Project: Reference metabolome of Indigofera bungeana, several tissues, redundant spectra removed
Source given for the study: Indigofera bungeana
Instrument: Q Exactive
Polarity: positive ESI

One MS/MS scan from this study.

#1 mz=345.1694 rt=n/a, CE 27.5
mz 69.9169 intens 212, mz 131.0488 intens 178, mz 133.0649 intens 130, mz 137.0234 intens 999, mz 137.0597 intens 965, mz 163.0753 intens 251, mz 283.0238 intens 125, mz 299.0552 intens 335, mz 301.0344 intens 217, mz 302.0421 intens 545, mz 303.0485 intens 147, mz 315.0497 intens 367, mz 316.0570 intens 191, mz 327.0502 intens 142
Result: Composition C20H25O5+; not identified further.
Possible structures (probability): 3,4-Divanillyltetrahydrofuran, COc1cc(CC2COCC2Cc2ccc(O)c(OC)c2)ccc1O as [M+H]+ 0.19 | Secoisolariciresinol, COc1cc(CC(CO)C(CO)Cc2ccc(O)c(OC)c2)ccc1O as [M+H-H2O]+ 0.10 | C=CCC1CC2(C(C)Cc3ccc(OC)c(O)c3)OCOC2=CC1=O as [M+H]+ 0.03 | something else 0.68
Annotated peaks: m/z 131.0488 C9H7O+ | m/z 133.0649 C9H9O+ | m/z 137.0234 C7H5O3+ | m/z 137.0597 C8H9O2+ | m/z 163.0753 C10H11O2+ (loss of C10H14O3)
